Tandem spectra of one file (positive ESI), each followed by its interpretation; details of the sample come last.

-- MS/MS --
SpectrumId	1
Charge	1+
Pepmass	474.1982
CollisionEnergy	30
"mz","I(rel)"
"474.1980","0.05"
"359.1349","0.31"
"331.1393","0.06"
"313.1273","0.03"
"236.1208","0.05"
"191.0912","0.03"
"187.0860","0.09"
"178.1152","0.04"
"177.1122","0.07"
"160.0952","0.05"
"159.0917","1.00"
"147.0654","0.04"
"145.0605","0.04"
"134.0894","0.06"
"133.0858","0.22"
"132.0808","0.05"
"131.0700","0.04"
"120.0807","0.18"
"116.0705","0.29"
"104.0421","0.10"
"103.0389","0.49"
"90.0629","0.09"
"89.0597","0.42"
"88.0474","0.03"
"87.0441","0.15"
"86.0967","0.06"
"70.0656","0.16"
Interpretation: C22H28N5O7+; most likely C22H27N5O7 as [M+H]+. No structure assigned. Retention 6.5 min.
Peak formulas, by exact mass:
- m/z 70.0656 C4H8N+
- m/z 86.0967 C5H12N+
- m/z 87.0441 C4H7O2+
- m/z 89.0597 C4H9O2+
- m/z 103.0389 C4H7O3+
- m/z 116.0705 C5H10NO2+
- m/z 120.0807 C8H10N+
- m/z 132.0808 C9H10N+
- m/z 147.0654 C6H11O4+
- m/z 159.0917 C10H11N2+
- m/z 177.1122 C8H17O4+
- m/z 187.0860 C11H11N2O+
- m/z 331.1393 C16H19N4O4+
- m/z 359.1349 C17H19N4O5+
- m/z 474.1980 precursor

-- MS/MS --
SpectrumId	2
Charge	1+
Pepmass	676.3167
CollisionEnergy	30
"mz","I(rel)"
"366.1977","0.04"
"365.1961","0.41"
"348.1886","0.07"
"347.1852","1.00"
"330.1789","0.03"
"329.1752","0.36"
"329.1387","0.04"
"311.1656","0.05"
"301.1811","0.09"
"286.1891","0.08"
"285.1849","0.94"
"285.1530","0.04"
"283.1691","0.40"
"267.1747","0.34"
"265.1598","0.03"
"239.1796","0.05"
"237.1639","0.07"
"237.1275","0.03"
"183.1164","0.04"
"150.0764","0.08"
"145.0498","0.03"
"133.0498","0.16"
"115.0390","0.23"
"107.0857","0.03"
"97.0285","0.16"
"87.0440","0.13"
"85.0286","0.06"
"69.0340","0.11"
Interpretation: C31H50NO15+; most likely C31H46O15 as [M+NH4]+. No structure assigned. Class: Prenol lipids. Retention 6.6 min.
Peak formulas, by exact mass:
- m/z 69.0340 C4H5O+
- m/z 85.0286 C4H5O2+
- m/z 87.0440 C4H7O2+
- m/z 97.0285 C5H5O2+
- m/z 115.0390 C5H7O3+
- m/z 133.0498 C5H9O4+
- m/z 150.0764 C5H12NO4+
- m/z 183.1164 C14H15+
- m/z 237.1639 C18H21+
- m/z 239.1796 C18H23+
- m/z 267.1747 C19H23O+
- m/z 283.1691 C19H23O2+
- m/z 285.1849 C19H25O2+
- m/z 329.1752 C20H25O4+
- m/z 347.1852 C20H27O5+
- m/z 365.1961 C20H29O6+

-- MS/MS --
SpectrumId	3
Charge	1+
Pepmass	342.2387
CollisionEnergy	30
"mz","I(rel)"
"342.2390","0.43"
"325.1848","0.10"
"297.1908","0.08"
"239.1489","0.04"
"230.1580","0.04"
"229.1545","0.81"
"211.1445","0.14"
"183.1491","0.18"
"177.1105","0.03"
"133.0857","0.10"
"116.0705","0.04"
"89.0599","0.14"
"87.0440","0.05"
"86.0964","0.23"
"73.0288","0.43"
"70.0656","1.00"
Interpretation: C17H31N3O4, [M+H]+: diprotin A or an isomer (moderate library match). CCC(C)C(N)C(=O)N1CCCC1C(=O)NC(C(=O)O)C(C)CC. (Organic acids and derivatives > Carboxylic acids and derivatives). Retention 6.8 min.
Peak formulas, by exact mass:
- m/z 70.0656 C4H8N+
- m/z 86.0964 C5H12N+
- m/z 116.0705 C5H10NO2+
- m/z 183.1491 C10H19N2O+
- m/z 211.1445 C11H19N2O2+
- m/z 229.1545 C11H21N2O3+
- m/z 342.2390 precursor

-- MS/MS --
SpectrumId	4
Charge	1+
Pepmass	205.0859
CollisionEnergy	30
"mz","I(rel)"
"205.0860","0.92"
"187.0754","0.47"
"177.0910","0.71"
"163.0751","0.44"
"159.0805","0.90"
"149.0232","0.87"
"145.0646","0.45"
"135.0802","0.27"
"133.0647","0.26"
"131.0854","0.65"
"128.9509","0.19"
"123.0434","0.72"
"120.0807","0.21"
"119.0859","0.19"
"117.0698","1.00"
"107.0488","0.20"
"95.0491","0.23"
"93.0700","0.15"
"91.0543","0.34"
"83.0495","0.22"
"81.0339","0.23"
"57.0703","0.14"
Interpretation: Precursor ion composition C12H13O3+; no structure assigned. Retention 6.5 min.
Peak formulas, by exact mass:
- m/z 57.0703 C4H9+
- m/z 81.0339 C5H5O+
- m/z 83.0495 C5H7O+
- m/z 91.0543 C7H7+
- m/z 93.0700 C7H9+
- m/z 95.0491 C6H7O+
- m/z 107.0488 C7H7O+ loss of C5H6O2
- m/z 117.0698 C9H9+ loss of C3H4O3
- m/z 119.0859 C9H11+ loss of C3H2O3
- m/z 123.0434 C7H7O2+ loss of C5H6O
- m/z 131.0854 C10H11+ loss of C2H2O3
- m/z 133.0647 C9H9O+ loss of C3H4O2
- m/z 135.0802 C9H11O+ loss of C3H2O2
- m/z 145.0646 C10H9O+ loss of C2H4O2
- m/z 149.0232 C8H5O3+ loss of C4H8
- m/z 159.0805 C11H11O+ loss of CH2O2
- m/z 163.0751 C10H11O2+ loss of C2H2O
- m/z 177.0910 C11H13O2+ loss of CO
- m/z 187.0754 C12H11O2+ loss of H2O
- m/z 205.0860 precursor

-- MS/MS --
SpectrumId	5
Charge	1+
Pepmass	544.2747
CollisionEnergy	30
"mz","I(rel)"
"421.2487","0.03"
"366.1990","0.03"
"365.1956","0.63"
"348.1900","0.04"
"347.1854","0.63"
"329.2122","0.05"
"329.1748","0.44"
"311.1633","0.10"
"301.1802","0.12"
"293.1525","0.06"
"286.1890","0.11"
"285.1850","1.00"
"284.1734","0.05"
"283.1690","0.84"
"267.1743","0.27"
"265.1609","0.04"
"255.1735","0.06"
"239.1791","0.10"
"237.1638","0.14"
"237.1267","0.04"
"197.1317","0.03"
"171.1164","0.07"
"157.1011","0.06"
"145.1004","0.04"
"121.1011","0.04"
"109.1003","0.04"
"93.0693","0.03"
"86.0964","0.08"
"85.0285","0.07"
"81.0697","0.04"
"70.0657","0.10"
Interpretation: C26H42NO11+; most likely C26H38O11 as [M+NH4]+. No structure assigned. Retention 6.6 min.
Peak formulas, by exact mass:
- m/z 85.0285 C4H5O2+
- m/z 145.1004 C11H13+
- m/z 157.1011 C12H13+
- m/z 171.1164 C13H15+
- m/z 237.1267 C17H17O+
- m/z 237.1638 C18H21+
- m/z 239.1791 C18H23+
- m/z 255.1735 C18H23O+
- m/z 267.1743 C19H23O+
- m/z 283.1690 C19H23O2+
- m/z 285.1850 C19H25O2+
- m/z 293.1525 C20H21O2+
- m/z 301.1802 C19H25O3+
- m/z 347.1854 C20H27O5+
- m/z 365.1956 C20H29O6+

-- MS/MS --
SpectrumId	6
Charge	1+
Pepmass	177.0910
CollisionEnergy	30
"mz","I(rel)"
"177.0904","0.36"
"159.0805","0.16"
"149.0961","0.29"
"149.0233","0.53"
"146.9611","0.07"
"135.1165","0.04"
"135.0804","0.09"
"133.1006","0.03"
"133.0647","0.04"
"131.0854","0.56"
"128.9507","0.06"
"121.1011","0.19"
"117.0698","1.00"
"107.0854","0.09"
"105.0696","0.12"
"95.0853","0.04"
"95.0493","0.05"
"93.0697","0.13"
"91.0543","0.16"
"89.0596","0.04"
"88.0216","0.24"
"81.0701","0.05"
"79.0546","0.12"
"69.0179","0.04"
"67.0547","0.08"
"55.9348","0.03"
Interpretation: Composition C11H13O2+; not identified further. May be an in-source fragment of scan 4. Retention 6.5 min.
Peak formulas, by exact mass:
- m/z 67.0547 C5H7+
- m/z 79.0546 C6H7+ loss of C5H6O2
- m/z 81.0701 C6H9+ loss of C5H4O2
- m/z 91.0543 C7H7+ loss of C4H6O2
- m/z 93.0697 C7H9+ loss of C4H4O2
- m/z 95.0493 C6H7O+ loss of C5H6O
- m/z 105.0696 C8H9+ loss of C3H4O2
- m/z 107.0854 C8H11+ loss of C3H2O2
- m/z 117.0698 C9H9+ loss of C2H4O2
- m/z 121.1011 C9H13+ loss of C2O2
- m/z 131.0854 C10H11+ loss of CH2O2
- m/z 133.0647 C9H9O+ loss of C2H4O
- m/z 135.0804 C9H11O+ loss of C2H2O
- m/z 149.0961 C10H13O+ loss of CO
- m/z 159.0805 C11H11O+ loss of H2O
- m/z 177.0904 precursor

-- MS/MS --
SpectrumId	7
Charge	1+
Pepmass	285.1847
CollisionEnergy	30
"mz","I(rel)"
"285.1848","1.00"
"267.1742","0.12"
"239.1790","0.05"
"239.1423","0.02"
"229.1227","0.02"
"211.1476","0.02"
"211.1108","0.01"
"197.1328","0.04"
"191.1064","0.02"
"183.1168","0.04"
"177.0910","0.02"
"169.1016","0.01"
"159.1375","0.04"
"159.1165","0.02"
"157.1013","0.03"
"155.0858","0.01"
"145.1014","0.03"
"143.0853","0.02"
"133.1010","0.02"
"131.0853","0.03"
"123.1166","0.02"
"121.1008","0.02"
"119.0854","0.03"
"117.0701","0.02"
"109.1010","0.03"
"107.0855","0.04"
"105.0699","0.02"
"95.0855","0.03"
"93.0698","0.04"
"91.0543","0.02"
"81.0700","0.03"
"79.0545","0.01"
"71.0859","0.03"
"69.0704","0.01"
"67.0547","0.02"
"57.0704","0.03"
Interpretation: Composition C19H25O2+; not identified further. Co-elutes with scan 2, which gives this ion as a fragment: possibly formed in the source. Retention 6.7 min.
Peak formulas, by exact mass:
- m/z 57.0704 C4H9+
- m/z 67.0547 C5H7+
- m/z 69.0704 C5H9+
- m/z 71.0859 C5H11+
- m/z 79.0545 C6H7+
- m/z 81.0700 C6H9+
- m/z 91.0543 C7H7+
- m/z 93.0698 C7H9+
- m/z 95.0855 C7H11+
- m/z 105.0699 C8H9+
- m/z 107.0855 C8H11+
- m/z 109.1010 C8H13+
- m/z 117.0701 C9H9+
- m/z 119.0854 C9H11+
- m/z 121.1008 C9H13+
- m/z 123.1166 C9H15+
- m/z 131.0853 C10H11+
- m/z 143.0853 C11H11+
- m/z 145.1014 C11H13+
- m/z 155.0858 C12H11+
- m/z 157.1013 C12H13+
- m/z 159.1165 C12H15+
- m/z 159.1375 C9H19O2+
- m/z 169.1016 C13H13+
- m/z 177.0910 C11H13O2+
- m/z 183.1168 C14H15+
- m/z 191.1064 C12H15O2+ loss of C7H10
- m/z 197.1328 C15H17+ loss of C4H8O2
- m/z 211.1108 C15H15O+ loss of C4H10O
- m/z 211.1476 C16H19+ loss of C3H6O2
- m/z 229.1227 C15H17O2+ loss of C4H8
- m/z 239.1423 C17H19O+ loss of C2H6O
- m/z 239.1790 C18H23+ loss of CH2O2
- m/z 267.1742 C19H23O+ loss of H2O
- m/z 285.1848 precursor

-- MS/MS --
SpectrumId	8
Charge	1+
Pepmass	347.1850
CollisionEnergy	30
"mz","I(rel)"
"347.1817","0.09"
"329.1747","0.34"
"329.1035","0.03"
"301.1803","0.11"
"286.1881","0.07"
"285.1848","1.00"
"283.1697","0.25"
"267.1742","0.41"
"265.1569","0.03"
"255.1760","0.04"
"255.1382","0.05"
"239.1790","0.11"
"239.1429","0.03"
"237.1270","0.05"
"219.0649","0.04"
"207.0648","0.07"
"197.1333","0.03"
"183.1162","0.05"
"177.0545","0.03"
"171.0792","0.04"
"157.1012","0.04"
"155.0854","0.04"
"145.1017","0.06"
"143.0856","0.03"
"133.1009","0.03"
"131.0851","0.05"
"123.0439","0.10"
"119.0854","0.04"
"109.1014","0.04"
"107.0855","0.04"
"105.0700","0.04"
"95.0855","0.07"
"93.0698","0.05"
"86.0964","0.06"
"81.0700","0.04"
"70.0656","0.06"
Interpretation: Composition C20H27O5+; not identified further. Retention 6.6 min.
Peak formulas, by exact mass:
- m/z 81.0700 C6H9+
- m/z 93.0698 C7H9+
- m/z 95.0855 C7H11+
- m/z 107.0855 C8H11+
- m/z 119.0854 C9H11+
- m/z 123.0439 C7H7O2+
- m/z 131.0851 C10H11+
- m/z 145.1017 C11H13+
- m/z 155.0854 C12H11+
- m/z 183.1162 C14H15+
- m/z 207.0648 C11H11O4+
- m/z 237.1270 C17H17O+
- m/z 239.1790 C18H23+
- m/z 255.1382 C17H19O2+ loss of C3H8O3
- m/z 267.1742 C19H23O+ loss of CH4O4
- m/z 283.1697 C19H23O2+ loss of CH2O2 + H2O
- m/z 285.1848 C19H25O2+ loss of CH2O3
- m/z 301.1803 C19H25O3+ loss of CH2O2
- m/z 329.1747 C20H25O4+ loss of H2O
- m/z 347.1817 precursor

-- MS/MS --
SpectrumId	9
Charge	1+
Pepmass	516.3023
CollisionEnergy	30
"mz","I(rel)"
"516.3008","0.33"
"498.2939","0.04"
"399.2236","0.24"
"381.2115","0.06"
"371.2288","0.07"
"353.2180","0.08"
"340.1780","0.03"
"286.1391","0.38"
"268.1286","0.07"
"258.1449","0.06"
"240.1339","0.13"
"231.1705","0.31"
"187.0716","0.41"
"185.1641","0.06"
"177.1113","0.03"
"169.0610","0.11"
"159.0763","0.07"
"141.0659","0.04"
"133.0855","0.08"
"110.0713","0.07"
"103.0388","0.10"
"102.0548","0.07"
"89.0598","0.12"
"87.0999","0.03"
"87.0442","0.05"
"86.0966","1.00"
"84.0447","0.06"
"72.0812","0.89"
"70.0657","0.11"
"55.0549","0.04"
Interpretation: C23H42N5O8+; most likely C23H41N5O8 as [M+H]+. No structure assigned. Retention 6.6 min.
Peak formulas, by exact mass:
- m/z 55.0549 C4H7+
- m/z 70.0657 C4H8N+
- m/z 72.0812 C4H10N+
- m/z 84.0447 C4H6NO+
- m/z 86.0966 C5H12N+
- m/z 87.0442 C4H7O2+
- m/z 89.0598 C4H9O2+
- m/z 102.0548 C4H8NO2+
- m/z 103.0388 C4H7O3+
- m/z 110.0713 C5H8N3+
- m/z 159.0763 C6H11N2O3+
- m/z 169.0610 C7H9N2O3+
- m/z 185.1641 C10H21N2O+
- m/z 187.0716 C7H11N2O4+
- m/z 231.1705 C11H23N2O3+
- m/z 240.1339 C11H18N3O3+
- m/z 258.1449 C11H20N3O4+
- m/z 268.1286 C12H18N3O4+
- m/z 286.1391 C12H20N3O5+
- m/z 371.2288 C17H31N4O5+
- m/z 381.2115 C18H29N4O5+
- m/z 399.2236 C18H31N4O6+
- m/z 516.3008 precursor

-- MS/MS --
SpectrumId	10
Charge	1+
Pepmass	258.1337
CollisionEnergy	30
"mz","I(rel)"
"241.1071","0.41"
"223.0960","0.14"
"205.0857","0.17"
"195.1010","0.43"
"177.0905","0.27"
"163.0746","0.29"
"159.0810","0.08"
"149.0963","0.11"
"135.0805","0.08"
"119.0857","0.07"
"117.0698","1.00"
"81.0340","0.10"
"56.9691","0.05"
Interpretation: Composition C12H20NO5+; not identified further. Retention 6.5 min.
Peak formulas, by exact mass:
- m/z 81.0340 C5H5O+
- m/z 117.0698 C9H9+
- m/z 119.0857 C9H11+
- m/z 135.0805 C9H11O+
- m/z 149.0963 C10H13O+
- m/z 159.0810 C11H11O+ loss of CH9NO4
- m/z 163.0746 C10H11O2+ loss of C2H9NO3
- m/z 177.0905 C11H13O2+ loss of CH7NO3
- m/z 195.1010 C11H15O3+ loss of CH5NO2
- m/z 205.0857 C12H13O3+ loss of 2 H2O + NH3
- m/z 223.0960 C12H15O4+ loss of H2O + NH3
- m/z 241.1071 C12H17O5+ loss of NH3

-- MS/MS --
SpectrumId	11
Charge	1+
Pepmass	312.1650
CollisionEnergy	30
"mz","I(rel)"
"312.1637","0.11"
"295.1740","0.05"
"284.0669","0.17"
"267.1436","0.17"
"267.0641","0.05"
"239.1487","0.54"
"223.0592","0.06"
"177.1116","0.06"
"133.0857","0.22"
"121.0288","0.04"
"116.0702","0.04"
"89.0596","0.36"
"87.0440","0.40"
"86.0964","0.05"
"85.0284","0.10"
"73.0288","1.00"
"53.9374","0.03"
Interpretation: C12H26NO8+; most likely C12H22O8 as [M+NH4]+. No structure assigned. Class: Carboxylic acids and derivatives. Retention 6.8 min.
Ranked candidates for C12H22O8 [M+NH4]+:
- O=COCCOCCOCCOCCOCCOC=O (in silico): 0.18
- something else: 0.82
Peak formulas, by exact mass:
- m/z 73.0288 C3H5O2+
- m/z 85.0284 C4H5O2+
- m/z 87.0440 C4H7O2+
- m/z 89.0596 C4H9O2+
- m/z 177.1116 C8H17O4+
- m/z 239.1487 C10H23O6+ loss of C2H3NO2
- m/z 267.1436 C11H23O7+ loss of CH3NO
- m/z 312.1637 precursor

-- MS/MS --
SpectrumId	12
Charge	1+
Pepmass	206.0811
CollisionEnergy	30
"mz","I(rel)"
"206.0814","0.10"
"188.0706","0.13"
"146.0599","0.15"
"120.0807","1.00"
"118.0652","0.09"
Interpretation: Composition C11H12NO3+; not identified further. Retention 6.8 min.
Ranked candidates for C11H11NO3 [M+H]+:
- 3-(2,3-dihydroindol-1-yl)-3-oxopropanoic acid, O=C(O)CC(=O)N1CCc2ccccc21: 0.12
- O=C(O)CC(=O)NC=Cc1ccccc1 (in silico): 0.03
- something else: 0.85
Peak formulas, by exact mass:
- m/z 118.0652 C8H8N+ loss of C3H4O3
- m/z 120.0807 C8H10N+ loss of C3H2O3
- m/z 146.0599 C9H8NO+ loss of C2H4O2
- m/z 188.0706 C11H10NO2+ loss of H2O
- m/z 206.0814 precursor

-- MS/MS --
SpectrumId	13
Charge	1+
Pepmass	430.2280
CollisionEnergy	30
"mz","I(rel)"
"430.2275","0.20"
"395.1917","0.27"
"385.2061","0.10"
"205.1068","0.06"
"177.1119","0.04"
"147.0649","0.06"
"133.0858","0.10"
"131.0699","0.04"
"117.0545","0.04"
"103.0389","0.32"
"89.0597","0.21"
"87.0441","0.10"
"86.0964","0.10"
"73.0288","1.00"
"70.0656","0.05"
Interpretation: Ion formula probably C17H36NO11+. Class: Carboxylic acids and derivatives. Retention 6.8 min.
Peak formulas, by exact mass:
- m/z 73.0288 C3H5O2+
- m/z 87.0441 C4H7O2+
- m/z 89.0597 C4H9O2+
- m/z 103.0389 C4H7O3+
- m/z 131.0699 C6H11O3+
- m/z 147.0649 C6H11O4+
- m/z 177.1119 C8H17O4+
- m/z 205.1068 C9H17O5+
- m/z 385.2061 C16H33O10+ loss of CH3NO
- m/z 395.1917 C17H31O10+ loss of H2O + NH3
- m/z 430.2275 precursor

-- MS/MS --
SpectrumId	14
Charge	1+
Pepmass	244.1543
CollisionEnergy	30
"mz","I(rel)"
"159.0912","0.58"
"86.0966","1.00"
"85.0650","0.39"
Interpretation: Composition C12H22NO4+; not identified further. This ion alone may not settle the call. Retention 6.6 min.
Peak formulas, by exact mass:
- m/z 85.0650 C5H9O+

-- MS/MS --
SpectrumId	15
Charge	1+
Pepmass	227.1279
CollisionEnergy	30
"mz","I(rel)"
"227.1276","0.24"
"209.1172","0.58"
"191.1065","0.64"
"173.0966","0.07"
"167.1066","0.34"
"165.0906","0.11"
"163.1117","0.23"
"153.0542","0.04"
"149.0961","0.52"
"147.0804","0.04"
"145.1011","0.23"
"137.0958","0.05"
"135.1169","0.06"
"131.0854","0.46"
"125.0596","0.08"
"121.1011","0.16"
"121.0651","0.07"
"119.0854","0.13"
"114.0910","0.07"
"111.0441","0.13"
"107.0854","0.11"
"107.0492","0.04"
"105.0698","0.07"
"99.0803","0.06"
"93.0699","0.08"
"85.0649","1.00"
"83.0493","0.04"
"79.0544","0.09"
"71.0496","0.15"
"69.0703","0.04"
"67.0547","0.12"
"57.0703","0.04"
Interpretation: [M+H]+ of C12H18O4. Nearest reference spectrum 12-hydroxyjasmonic acid, O=C(O)CC1CCC(=O)C1CC=CCCO; the fit is partial, so an isomer is as likely. Retention 6.6 min.
Peak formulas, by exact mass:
- m/z 67.0547 C5H7+
- m/z 71.0496 C4H7O+
- m/z 79.0544 C6H7+
- m/z 85.0649 C5H9O+
- m/z 93.0699 C7H9+
- m/z 105.0698 C8H9+
- m/z 111.0441 C6H7O2+
- m/z 119.0854 C9H11+
- m/z 125.0596 C7H9O2+
- m/z 131.0854 C10H11+ loss of C2H8O4
- m/z 137.0958 C9H13O+ loss of C3H6O3
- m/z 145.1011 C11H13+ loss of CH6O4
- m/z 147.0804 C10H11O+ loss of C2H8O3
- m/z 149.0961 C10H13O+ loss of C2H6O3
- m/z 163.1117 C11H15O+ loss of CH2O2 + H2O
- m/z 165.0906 C10H13O2+ loss of C2H6O2
- m/z 167.1066 C10H15O2+ loss of C2H4O2
- m/z 173.0966 C12H13O+ loss of 3 H2O
- m/z 191.1065 C12H15O2+ loss of 2 H2O
- m/z 209.1172 C12H17O3+ loss of H2O
- m/z 227.1276 precursor

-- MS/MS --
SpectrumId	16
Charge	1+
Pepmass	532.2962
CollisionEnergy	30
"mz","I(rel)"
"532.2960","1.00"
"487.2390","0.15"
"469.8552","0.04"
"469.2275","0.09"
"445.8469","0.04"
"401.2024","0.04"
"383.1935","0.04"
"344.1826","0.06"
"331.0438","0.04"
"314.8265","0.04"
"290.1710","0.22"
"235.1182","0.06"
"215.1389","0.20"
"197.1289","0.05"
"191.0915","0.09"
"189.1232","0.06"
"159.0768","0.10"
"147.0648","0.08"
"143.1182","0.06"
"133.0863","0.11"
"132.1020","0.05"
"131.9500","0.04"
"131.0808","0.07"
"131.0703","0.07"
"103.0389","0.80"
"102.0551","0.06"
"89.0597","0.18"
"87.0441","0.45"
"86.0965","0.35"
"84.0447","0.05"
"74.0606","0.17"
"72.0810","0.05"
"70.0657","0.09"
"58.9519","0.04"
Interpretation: Composition C22H46NO13+; not identified further. Class: Carboxylic acids and derivatives. Retention 6.6 min.
Peak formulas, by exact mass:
- m/z 87.0441 C4H7O2+
- m/z 89.0597 C4H9O2+
- m/z 103.0389 C4H7O3+
- m/z 131.0703 C6H11O3+
- m/z 147.0648 C6H11O4+
- m/z 191.0915 C8H15O5+
- m/z 235.1182 C10H19O6+
- m/z 401.2024 C16H33O11+
- m/z 469.2275 C20H37O12+ loss of C2H9NO
- m/z 487.2390 C20H39O13+ loss of C2H7N
- m/z 532.2960 precursor

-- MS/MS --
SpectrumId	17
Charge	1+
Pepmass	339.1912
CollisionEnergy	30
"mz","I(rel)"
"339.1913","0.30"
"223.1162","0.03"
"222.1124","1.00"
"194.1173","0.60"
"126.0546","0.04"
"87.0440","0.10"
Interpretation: Best formula C17H26N2O5 as [M+H]+; not identified further. Retention 6.7 min.
Peak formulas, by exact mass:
- m/z 87.0440 C4H7O2+
- m/z 126.0546 C6H8NO2+
- m/z 194.1173 C11H16NO2+
- m/z 222.1124 C12H16NO3+
- m/z 339.1913 precursor

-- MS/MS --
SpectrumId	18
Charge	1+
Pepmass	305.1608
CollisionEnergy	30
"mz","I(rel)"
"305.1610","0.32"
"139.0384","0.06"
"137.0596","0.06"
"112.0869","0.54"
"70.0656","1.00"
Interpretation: Ion formula probably C15H21N4O3+. Retention 6.6 min.
Ranked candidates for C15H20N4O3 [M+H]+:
- COc1cc(C=CC(=O)NC2CCCN2C(=N)N)ccc1O (in silico): 0.13
- something else: 0.87
Peak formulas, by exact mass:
- m/z 70.0656 C4H8N+
- m/z 112.0869 C5H10N3+
- m/z 137.0596 C8H9O2+
- m/z 139.0384 C7H7O3+
- m/z 305.1610 precursor

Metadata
Instrument: Thermo Scientific Q Exactive Plus
Repository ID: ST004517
